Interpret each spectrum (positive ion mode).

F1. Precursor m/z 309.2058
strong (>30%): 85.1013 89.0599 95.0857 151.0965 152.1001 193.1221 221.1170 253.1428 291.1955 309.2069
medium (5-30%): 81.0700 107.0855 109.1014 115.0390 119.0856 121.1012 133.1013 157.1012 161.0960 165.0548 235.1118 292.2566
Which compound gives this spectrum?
Composition C18H29O4+; not identified further. Observed at 603 s.
Annotated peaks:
- 309.2069: C18H29O4+ precursor
- 291.1955: C18H27O3+ loss of H2O
- 253.1428: C14H21O4+ loss of C4H8
- 221.1170: C13H17O3+ loss of C5H12O
- 193.1221: C12H17O2+
- 165.0548: C9H9O3+
- 161.0960: C11H13O+
- 157.1012: C12H13+
- 151.0965: C6H15O4+
- 121.1012: C9H13+
- 119.0856: C9H11+
- 115.0390: C5H7O3+
- 109.1014: C8H13+
- 107.0855: C8H11+
- 95.0857: C7H11+
- 85.1013: C6H13+
- 81.0700: C6H9+

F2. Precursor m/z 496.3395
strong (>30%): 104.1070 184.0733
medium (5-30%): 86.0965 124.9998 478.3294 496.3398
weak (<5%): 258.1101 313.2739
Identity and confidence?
Fragments are those of a lysophosphatidylcholine. Mass fits LPC 16:0, C24H50NO7P, as [M+H]+. Observed at 604 s.
Annotated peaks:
- 496.3398: C24H51NO7P+ precursor
- 478.3294: C24H49NO6P+ loss of H2O
- 184.0733: C5H15NO4P+
- 124.9998: C2H6O4P+
- 104.1070: C5H14NO+
- 86.0965: C5H12N+

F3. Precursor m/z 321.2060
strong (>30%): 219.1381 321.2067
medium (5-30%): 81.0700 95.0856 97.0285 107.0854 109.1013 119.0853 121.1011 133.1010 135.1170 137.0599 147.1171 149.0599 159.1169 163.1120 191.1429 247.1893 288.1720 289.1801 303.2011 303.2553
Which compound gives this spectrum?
C19H29O4+; most likely C19H28O4 as [M+H]+. No structure assigned. Observed at 605 s.
Annotated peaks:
- 321.2067: C19H29O4+ precursor
- 289.1801: C18H25O3+ loss of CH4O
- 288.1720: C18H24O3+•
- 219.1381: C14H19O2+
- 191.1429: C13H19O+
- 163.1120: C11H15O+
- 159.1169: C12H15+
- 149.0599: C9H9O2+
- 147.1171: C11H15+
- 137.0599: C8H9O2+
- 135.1170: C10H15+
- 121.1011: C9H13+
- 119.0853: C9H11+
- 109.1013: C8H13+
- 107.0854: C8H11+
- 97.0285: C5H5O2+
- 95.0856: C7H11+
- 81.0700: C6H9+

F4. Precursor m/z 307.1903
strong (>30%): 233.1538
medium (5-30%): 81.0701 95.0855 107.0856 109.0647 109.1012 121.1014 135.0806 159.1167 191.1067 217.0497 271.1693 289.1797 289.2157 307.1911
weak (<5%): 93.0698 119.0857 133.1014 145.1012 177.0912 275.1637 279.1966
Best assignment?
Composition C18H27O4+; not identified further. Observed at 607 s.
Annotated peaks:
- 307.1911: C18H27O4+ precursor
- 289.1797: C18H25O3+ loss of H2O
- 271.1693: C18H23O2+ loss of 2 H2O
- 233.1538: C15H21O2+ loss of C3H6O2
- 191.1067: C12H15O2+
- 177.0912: C11H13O2+
- 159.1167: C12H15+
- 135.0806: C9H11O+
- 121.1014: C9H13+
- 119.0857: C9H11+
- 109.1012: C8H13+
- 109.0647: C7H9O+
- 107.0856: C8H11+
- 95.0855: C7H11+
- 81.0701: C6H9+

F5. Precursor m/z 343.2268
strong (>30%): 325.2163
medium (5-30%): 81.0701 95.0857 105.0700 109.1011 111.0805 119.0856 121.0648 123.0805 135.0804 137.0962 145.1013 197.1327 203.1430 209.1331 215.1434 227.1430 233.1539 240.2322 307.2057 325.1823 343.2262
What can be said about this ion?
Composition C22H31O3+; not identified further. Observed at 608 s.
Annotated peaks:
- 343.2262: C22H31O3+ precursor
- 325.2163: C22H29O2+ loss of H2O
- 307.2057: C22H27O+ loss of 2 H2O
- 233.1539: C15H21O2+
- 227.1430: C16H19O+
- 215.1434: C15H19O+
- 209.1331: C16H17+
- 203.1430: C14H19O+
- 197.1327: C15H17+
- 137.0962: C9H13O+
- 135.0804: C9H11O+
- 123.0805: C8H11O+
- 121.0648: C8H9O+
- 119.0856: C9H11+
- 111.0805: C7H11O+
- 109.1011: C8H13+
- 105.0700: C8H9+
- 95.0857: C7H11+
- 81.0701: C6H9+

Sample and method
Source given for the study: Ocean Environmental Samples
Mass spectrometer: Q Exactive
Method: Q Exactive LC-MS
Dataset: 220420 PlumesBlooms EnvMetabOrbi
Tags: Ocean
